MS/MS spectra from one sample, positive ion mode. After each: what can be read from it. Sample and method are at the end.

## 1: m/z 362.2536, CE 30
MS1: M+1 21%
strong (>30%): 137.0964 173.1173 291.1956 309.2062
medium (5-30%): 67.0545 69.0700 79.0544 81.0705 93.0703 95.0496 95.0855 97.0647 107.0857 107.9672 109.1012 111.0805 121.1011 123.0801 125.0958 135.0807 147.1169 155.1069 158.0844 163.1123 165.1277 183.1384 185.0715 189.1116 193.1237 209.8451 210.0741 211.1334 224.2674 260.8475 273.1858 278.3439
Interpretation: Ion C18H36NO6+, likely [M+NH4]+ of C18H32O6; structure open. Estimated probability 0.96. Eluted at 10.7 min.
Peaks: 309.2062 C18H29O4+ loss of 2 H2O + NH3; 291.1956 C18H27O3+ loss of H9NO3; 273.1858 C18H25O2+ loss of H11NO4; 189.1116 C9H17O4+ loss of C9H19NO2; 183.1384 C11H19O2+ loss of C7H17NO4; 173.1173 C9H17O3+ loss of C9H19NO3; 165.1277 C11H17O+ loss of C7H19NO5; 163.1123 C11H15O+ loss of C7H21NO5; 155.1069 C9H15O2+; 147.1169 C11H15+; 137.0964 C9H13O+; 135.0807 C9H11O+; 125.0958 C8H13O+; 123.0801 C8H11O+; 121.1011 C9H13+; 111.0805 C7H11O+; 109.1012 C8H13+; 107.0857 C8H11+; 97.0647 C6H9O+; 95.0855 C7H11+; 95.0496 C6H7O+; 93.0703 C7H9+; 81.0705 C6H9+; 79.0544 C6H7+; 69.0700 C5H9+; 67.0545 C5H7+

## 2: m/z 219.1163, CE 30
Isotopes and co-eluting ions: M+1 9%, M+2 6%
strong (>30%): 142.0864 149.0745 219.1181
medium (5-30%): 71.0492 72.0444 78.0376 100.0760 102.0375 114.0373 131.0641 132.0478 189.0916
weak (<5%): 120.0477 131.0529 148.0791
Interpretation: Ion formula C9H19N2O2S+; adduct and structure open. May be an in-source fragment. Estimated probability 0.98. Eluted at 10.7 min.
Peaks: 219.1181 precursor; 149.0745 C5H13N2OS+ loss of C4H6O; 148.0791 C6H14NOS+ loss of C3H5NO; 142.0864 C7H12NO2+ loss of C2H7NS; 132.0478 C5H10NOS+ loss of C4H9NO; 131.0641 C5H11N2S+ loss of C4H8O2; 114.0373 C5H8NS+ loss of C4H11NO2; 102.0375 C4H8NS+ loss of C5H11NO2; 100.0760 C5H10NO+ loss of C4H9NOS; 78.0376 C2H8NS+ loss of C7H11NO2; 72.0444 C3H6NO+ loss of C6H13NOS; 71.0492 C4H7O+ loss of C5H12N2OS

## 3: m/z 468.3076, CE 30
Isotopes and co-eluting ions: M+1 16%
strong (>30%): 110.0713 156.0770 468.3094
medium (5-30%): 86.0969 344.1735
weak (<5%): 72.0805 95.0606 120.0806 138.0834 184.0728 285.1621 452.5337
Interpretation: Ion C24H42N3O6+, likely [M+H]+ of C24H41N3O6; structure open. Estimated probability 0.94. Eluted at 10.8 min.
Peaks: 468.3094 precursor; 156.0770 C6H10N3O2+; 110.0713 C5H8N3+; 86.0969 C5H12N+

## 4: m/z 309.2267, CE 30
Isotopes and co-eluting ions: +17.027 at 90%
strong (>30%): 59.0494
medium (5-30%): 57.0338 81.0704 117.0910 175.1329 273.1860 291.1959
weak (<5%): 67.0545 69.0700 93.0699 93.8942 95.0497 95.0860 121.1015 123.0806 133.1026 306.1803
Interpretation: Ion C15H33O6+, likely [M+H]+ of C15H32O6; structure open. Estimated probability 0.95. Eluted at 10.8 min.
Possible structures for C15H32O6 [M+H]+ (probability): PPG (5), CC(O)COC(C)COC(C)COC(C)COC(C)CO: 0.28; CC(O)COCC(C)OC(C)COCC(C)OC(C)CO: 0.08; CC(O)COC(C)COCC(C)OCC(C)OCC(C)O: 0.04; OCCCOCCCOCCCOCCCOCCCO: 0.03; something else: 0.57
Peaks: 175.1329 C9H19O3+ loss of C6H14O3; 117.0910 C6H13O2+ loss of C9H20O4; 95.0497 C6H7O+; 81.0704 C6H9+; 67.0545 C5H7+; 59.0494 C3H7O+; 57.0338 C3H5O+

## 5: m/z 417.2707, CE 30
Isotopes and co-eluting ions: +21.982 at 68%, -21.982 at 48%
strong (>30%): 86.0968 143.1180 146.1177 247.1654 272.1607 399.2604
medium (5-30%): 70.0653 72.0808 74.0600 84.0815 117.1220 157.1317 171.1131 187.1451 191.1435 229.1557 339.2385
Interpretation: Ion C19H37N4O6+, likely [M+H]+ of C19H36N4O6; structure open. Estimated probability 0.95. Eluted at 10.7 min.
Peaks: 399.2604 C19H35N4O5+ loss of H2O; 339.2385 C17H31N4O3+ loss of C2H6O3; 272.1607 C12H22N3O4+ loss of C7H15NO2; 247.1654 C11H23N2O4+ loss of C8H14N2O2; 229.1557 C11H21N2O3+ loss of C8H16N2O3; 191.1435 C13H19O+; 187.1451 C9H19N2O2+; 171.1131 C8H15N2O2+; 146.1177 C7H16NO2+; 143.1180 C7H15N2O+; 86.0968 C5H12N+; 84.0815 C5H10N+; 74.0600 C3H8NO+; 72.0808 C4H10N+; 70.0653 C4H8N+

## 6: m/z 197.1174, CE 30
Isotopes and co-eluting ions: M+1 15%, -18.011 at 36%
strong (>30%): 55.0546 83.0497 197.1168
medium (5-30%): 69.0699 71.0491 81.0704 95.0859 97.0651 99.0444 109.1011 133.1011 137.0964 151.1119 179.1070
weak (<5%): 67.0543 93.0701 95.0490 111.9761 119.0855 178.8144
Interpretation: Ion formula C11H17O3+; adduct and structure open. Estimated probability 0.96. Eluted at 10.6 min.
Peaks: 197.1168 precursor; 179.1070 C11H15O2+ loss of H2O; 151.1119 C10H15O+ loss of CH2O2; 137.0964 C9H13O+ loss of C2H4O2; 133.1011 C10H13+ loss of CH2O2 + H2O; 119.0855 C9H11+ loss of C2H6O3; 109.1011 C8H13+ loss of C3H4O3; 99.0444 C5H7O2+ loss of C6H10O; 97.0651 C6H9O+ loss of C5H8O2; 95.0859 C7H11+ loss of C4H6O3; 93.0701 C7H9+ loss of C4H8O3; 83.0497 C5H7O+ loss of C6H10O2; 81.0704 C6H9+ loss of C5H8O3; 71.0491 C4H7O+ loss of C7H10O2; 69.0699 C5H9+ loss of C6H8O3; 55.0546 C4H7+ loss of C7H10O3

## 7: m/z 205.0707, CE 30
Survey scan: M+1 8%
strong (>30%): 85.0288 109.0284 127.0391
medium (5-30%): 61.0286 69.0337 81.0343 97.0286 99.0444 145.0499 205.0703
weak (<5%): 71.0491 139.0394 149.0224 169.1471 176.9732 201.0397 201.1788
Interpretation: Ion formula C8H13O6+; adduct and structure open. Estimated probability 1.00. Eluted at 10.8 min.
Peaks: 205.0703 precursor; 145.0499 C6H9O4+ loss of C2H4O2; 127.0391 C6H7O3+ loss of C2H6O3; 109.0284 C6H5O2+ loss of C2H8O4; 99.0444 C5H7O2+ loss of C3H6O4; 97.0286 C5H5O2+ loss of C3H8O4; 85.0288 C4H5O2+ loss of C4H8O4; 81.0343 C5H5O+ loss of C3H8O5; 69.0337 C4H5O+ loss of C4H8O5; 61.0286 C2H5O2+ loss of C6H8O4

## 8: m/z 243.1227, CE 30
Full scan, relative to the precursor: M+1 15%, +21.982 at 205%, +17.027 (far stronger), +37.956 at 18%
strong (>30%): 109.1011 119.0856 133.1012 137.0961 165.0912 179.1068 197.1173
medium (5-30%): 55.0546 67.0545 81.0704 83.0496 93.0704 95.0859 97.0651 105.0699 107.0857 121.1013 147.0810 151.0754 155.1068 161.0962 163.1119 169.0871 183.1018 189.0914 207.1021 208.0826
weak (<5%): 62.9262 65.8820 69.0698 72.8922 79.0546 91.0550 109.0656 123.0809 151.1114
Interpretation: Ion formula C12H19O5+; adduct and structure open. Estimated probability 1.00. Eluted at 10.6 min.
Peaks: 207.1021 C12H15O3+ loss of 2 H2O; 197.1173 C11H17O3+ loss of CH2O2; 189.0914 C12H13O2+ loss of 3 H2O; 183.1018 C10H15O3+ loss of C2H4O2; 179.1068 C11H15O2+ loss of CH2O2 + H2O; 165.0912 C10H13O2+ loss of C2H6O3; 163.1119 C11H15O+ loss of CH4O4; 161.0962 C11H13O+ loss of CH6O4; 155.1068 C9H15O2+ loss of C3H4O3; 151.1114 C10H15O+ loss of C2H4O4; 151.0754 C9H11O2+ loss of C3H8O3; 147.0810 C10H11O+ loss of C2H8O4; 137.0961 C9H13O+ loss of C3H6O4; 133.1012 C10H13+ loss of C2H6O5; 123.0809 C8H11O+ loss of C4H8O4; 121.1013 C9H13+ loss of C3H6O5; 119.0856 C9H11+ loss of C3H8O5; 109.1011 C8H13+ loss of C4H6O5; 109.0656 C7H9O+ loss of C5H10O4; 107.0857 C8H11+ loss of C4H8O5; 105.0699 C8H9+ loss of C4H10O5; 97.0651 C6H9O+ loss of C6H10O4; 95.0859 C7H11+ loss of C5H8O5; 93.0704 C7H9+ loss of C5H10O5; 83.0496 C5H7O+ loss of C7H12O4; 81.0704 C6H9+ loss of C6H10O5; 79.0546 C6H7+ loss of C6H12O5; 67.0545 C5H7+ loss of C7H12O5; 55.0546 C4H7+ loss of C8H12O5

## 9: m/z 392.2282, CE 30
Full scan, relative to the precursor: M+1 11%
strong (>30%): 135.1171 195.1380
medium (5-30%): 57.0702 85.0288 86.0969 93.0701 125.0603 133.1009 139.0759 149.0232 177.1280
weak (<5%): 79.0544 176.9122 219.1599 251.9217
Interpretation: Ion formula C18H34NO8+; adduct and structure open. Likely class: Fatty Acyls. Estimated probability 1.00. Eluted at 10.7 min.
Peaks: 195.1380 C12H19O2+ loss of C6H15NO6; 177.1280 C12H17O+; 149.0232 C8H5O3+; 139.0759 C8H11O2+; 135.1171 C10H15+; 133.1009 C10H13+; 125.0603 C7H9O2+; 93.0701 C7H9+; 85.0288 C4H5O2+; 79.0544 C6H7+; 57.0702 C4H9+

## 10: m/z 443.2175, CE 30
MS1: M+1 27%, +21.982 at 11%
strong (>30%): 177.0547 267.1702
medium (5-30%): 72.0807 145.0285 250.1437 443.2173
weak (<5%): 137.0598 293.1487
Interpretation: Ion formula C24H31N2O6+; adduct and structure open. Estimated probability 0.95. Eluted at 10.8 min.
Peaks: 443.2173 precursor; 267.1702 C14H23N2O3+ loss of C10H8O3; 250.1437 C14H20NO3+ loss of C10H11NO3; 177.0547 C10H9O3+; 145.0285 C9H5O2+; 72.0807 C4H10N+

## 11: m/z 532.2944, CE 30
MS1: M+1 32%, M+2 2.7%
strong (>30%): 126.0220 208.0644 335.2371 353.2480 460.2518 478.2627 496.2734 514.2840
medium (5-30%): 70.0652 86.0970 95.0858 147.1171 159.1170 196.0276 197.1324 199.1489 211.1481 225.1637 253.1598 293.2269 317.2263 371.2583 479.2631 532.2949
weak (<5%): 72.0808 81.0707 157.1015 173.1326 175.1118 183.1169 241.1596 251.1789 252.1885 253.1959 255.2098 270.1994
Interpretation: Ion C26H46NO8S+, likely [M+H]+ of C26H45NO8S; structure open. Estimated probability 0.93. Eluted at 10.6 min.
Possible structures for C26H45NO8S [M+H]+ (probability): CC(CCC(=O)NCCS(=O)(=O)O)C1CCC2C3C(O)CC4C(O)C(O)CCC4(C)C3CC(O)C12C: 0.09; CC(CCC(=O)NCCS(=O)(=O)O)C1CCC2(O)C3C(O)CC4CC(O)CC(O)C4(C)C3CCC12C: 0.05; CC(CC(O)C(=O)NCCS(=O)(=O)O)C1CC(O)C2C3C(O)CC4CC(O)CCC4(C)C3CCC12C: 0.05; CC(CCC(=O)NCCS(=O)(=O)O)C1CCC2C3C(O)C(O)C4CC(O)CCC4(C)C3CC(O)C12C (in silico): 0.03; something else: 0.78
Peaks: 532.2949 precursor; 514.2840 C26H44NO7S+ loss of H2O; 496.2734 C26H42NO6S+ loss of 2 H2O; 478.2627 C26H40NO5S+ loss of 3 H2O; 460.2518 C26H38NO4S+ loss of H8O4; 371.2583 C24H35O3+ loss of C2H11NO5S; 353.2480 C24H33O2+ loss of C2H13NO6S; 335.2371 C24H31O+ loss of C2H15NO7S; 317.2263 C24H29+; 253.1959 C19H25+; 253.1598 C18H21O+; 251.1789 C19H23+; 241.1596 C17H21O+; 225.1637 C17H21+; 211.1481 C16H19+; 208.0644 C7H14NO4S+; 199.1489 C15H19+; 197.1324 C15H17+; 196.0276 C5H10NO5S+; 183.1169 C14H15+; 175.1118 C12H15O+; 173.1326 C13H17+; 159.1170 C12H15+; 157.1015 C12H13+; 147.1171 C11H15+; 126.0220 C2H8NO3S+; 95.0858 C7H11+; 86.0970 C5H12N+; 81.0707 C6H9+; 72.0808 C4H10N+; 70.0652 C4H8N+

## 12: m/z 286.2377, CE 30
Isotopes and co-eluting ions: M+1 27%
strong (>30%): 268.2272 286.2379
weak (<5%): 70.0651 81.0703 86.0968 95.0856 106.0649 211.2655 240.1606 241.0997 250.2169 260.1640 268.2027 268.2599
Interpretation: Ion C16H32NO3+, likely [M+H]+ of C16H31NO3; structure open. Estimated probability 0.94. Eluted at 10.6 min.
Possible structures for C16H31NO3 [M+H]+ (probability): CC1NC(CCCCCCCCCC(=O)O)CCC1O (in silico): 0.14; something else: 0.86
Peaks: 286.2379 precursor; 268.2272 C16H30NO2+ loss of H2O; 250.2169 C16H28NO+ loss of 2 H2O; 70.0651 C4H8N+

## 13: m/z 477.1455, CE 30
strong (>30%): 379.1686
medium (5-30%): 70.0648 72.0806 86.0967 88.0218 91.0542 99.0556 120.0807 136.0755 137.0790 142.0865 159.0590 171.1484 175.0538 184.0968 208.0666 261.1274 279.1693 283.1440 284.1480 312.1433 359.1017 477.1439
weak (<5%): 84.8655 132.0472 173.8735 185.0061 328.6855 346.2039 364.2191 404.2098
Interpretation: Ion C19H30N2O8PS+, likely [M+H]+ of C19H29N2O8PS; structure open. Estimated probability 0.94. Eluted at 10.8 min.
Possible structures for C19H29N2O8PS [M+H]+ (probability): CC(C)(COP(=O)(O)O)C(O)C(=O)NCCC(=O)NCCSC(=O)Cc1ccccc1 (in silico): 0.22; something else: 0.78
Peaks: 477.1439 precursor; 379.1686 C19H27N2O4S+ loss of H3PO4; 359.1017 C14H20N2O7P+ loss of C5H10OS; 283.1440 C17H19N2O2+ loss of C2H11O6PS; 208.0666 C10H12N2OS+•; 184.0968 C9H14NO3+; 171.1484 C9H19N2O+; 159.0590 C6H11N2OS+; 142.0865 C7H12NO2+; 136.0755 C8H10NO+; 120.0807 C8H10N+; 99.0556 C4H7N2O+; 91.0542 C7H7+; 88.0218 C3H6NS+; 86.0967 C5H12N+; 72.0806 C4H10N+; 70.0648 C4H8N+

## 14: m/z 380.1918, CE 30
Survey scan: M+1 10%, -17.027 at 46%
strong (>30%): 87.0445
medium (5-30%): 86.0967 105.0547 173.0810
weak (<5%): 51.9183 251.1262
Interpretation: Ion formula C16H30NO9+; adduct and structure open. Estimated probability 0.99. Eluted at 10.6 min.
Peaks: 173.0810 C8H13O4+; 105.0547 C4H9O3+; 87.0445 C4H7O2+

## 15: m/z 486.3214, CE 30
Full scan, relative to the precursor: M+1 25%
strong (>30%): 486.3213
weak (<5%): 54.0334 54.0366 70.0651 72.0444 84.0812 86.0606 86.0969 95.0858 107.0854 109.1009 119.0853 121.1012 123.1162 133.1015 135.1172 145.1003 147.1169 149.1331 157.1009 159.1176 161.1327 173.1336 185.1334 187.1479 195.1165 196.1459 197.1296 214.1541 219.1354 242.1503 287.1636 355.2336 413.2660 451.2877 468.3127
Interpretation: Ion formula C29H44NO5+; adduct and structure open. Estimated probability 0.99. Eluted at 10.7 min.
Peaks: 486.3213 precursor; 468.3127 C29H42NO4+ loss of H2O; 287.1636 C18H23O3+ loss of C11H21NO2; 195.1165 C15H15+; 187.1479 C14H19+; 185.1334 C14H17+; 173.1336 C13H17+; 161.1327 C12H17+; 159.1176 C12H15+; 157.1009 C12H13+; 149.1331 C11H17+; 147.1169 C11H15+; 145.1003 C11H13+; 135.1172 C10H15+; 133.1015 C10H13+; 123.1162 C9H15+; 121.1012 C9H13+; 119.0853 C9H11+; 109.1009 C8H13+; 107.0854 C8H11+; 95.0858 C7H11+; 86.0969 C5H12N+; 86.0606 C4H8NO+; 84.0812 C5H10N+; 72.0444 C3H6NO+; 70.0651 C4H8N+; 54.0334 C3H4N+

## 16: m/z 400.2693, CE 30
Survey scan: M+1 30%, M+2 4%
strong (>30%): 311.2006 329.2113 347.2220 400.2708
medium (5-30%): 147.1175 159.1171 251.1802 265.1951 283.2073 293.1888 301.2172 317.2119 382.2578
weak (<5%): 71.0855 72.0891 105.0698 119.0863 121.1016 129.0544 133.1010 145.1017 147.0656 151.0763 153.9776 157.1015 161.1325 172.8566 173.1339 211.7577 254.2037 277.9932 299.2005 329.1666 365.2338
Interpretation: Ion C21H38NO6+, likely [M+NH4]+ of C21H34O6; structure open. Likely class: Steroids and steroid derivatives. Estimated probability 0.76. Eluted at 10.7 min.
Peaks: 400.2708 precursor; 382.2578 C21H36NO5+ loss of H2O; 347.2220 C21H31O4+ loss of 2 H2O + NH3; 329.2113 C21H29O3+ loss of H9NO3; 317.2119 C20H29O3+ loss of CH9NO3; 311.2006 C21H27O2+ loss of H11NO4; 301.2172 C20H29O2+ loss of CH9NO4; 265.1951 C20H25+ loss of CH13NO6; 251.1802 C19H23+ loss of C2H15NO6; 159.1171 C12H15+; 151.0763 C9H11O2+; 147.1175 C11H15+; 145.1017 C11H13+; 129.0544 C6H9O3+; 105.0698 C8H9+

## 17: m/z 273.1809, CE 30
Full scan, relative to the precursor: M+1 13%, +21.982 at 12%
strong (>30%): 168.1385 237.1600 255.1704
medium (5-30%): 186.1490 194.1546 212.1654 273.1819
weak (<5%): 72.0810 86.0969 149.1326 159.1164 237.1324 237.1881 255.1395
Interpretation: Ion formula C13H25N2O4+; adduct and structure open. Estimated probability 0.97. Eluted at 10.8 min.
Peaks: 273.1819 precursor; 255.1704 C13H23N2O3+ loss of H2O; 237.1600 C13H21N2O2+ loss of 2 H2O; 212.1654 C12H22NO2+ loss of CH3NO2; 194.1546 C12H20NO+ loss of CH5NO3; 186.1490 C10H20NO2+ loss of C3H5NO2; 168.1385 C10H18NO+ loss of C3H7NO3

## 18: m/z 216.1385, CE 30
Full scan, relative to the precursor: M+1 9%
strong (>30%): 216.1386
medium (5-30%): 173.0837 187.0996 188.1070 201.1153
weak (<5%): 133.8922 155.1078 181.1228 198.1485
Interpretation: Ion C14H18NO+, likely [M+H]+ of C14H17NO; structure open. Estimated probability 0.90. Eluted at 10.6 min.
Possible structures for C14H17NO [M+H]+ (probability): 1-(4-ethoxyphenyl)-2,5-dimethylpyrrole, CCOc1ccc(-n2c(C)ccc2C)cc1: 0.07; 6-ethoxy-N,N-dimethylnaphthalen-1-amine, CCOc1ccc2c(N(C)C)cccc2c1: 0.03; something else: 0.90
Peaks: 216.1386 precursor; 201.1153 C13H15NO+•; 188.1070 C12H14NO+ loss of C2H4; 187.0996 C12H13NO+•; 173.0837 C11H11NO+•

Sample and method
MS platform: Thermo Q Exactive Orbitrap
Preparation in this study: Intestinal contents lysed in acetonitrile/methanol/ammonium bicarbonate, proteins precipitated with methanol, dried and reconstituted; RPLC positive mode on Hypersil Gold C18, Q Exactive HF Orbitrap, 30 min gradient.
Run type: pooled QC
Run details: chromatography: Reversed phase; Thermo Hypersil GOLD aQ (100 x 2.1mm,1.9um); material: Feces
Data set: An anaerobic pathogen operates oxidative metabolism to colonize the inflamed intestine
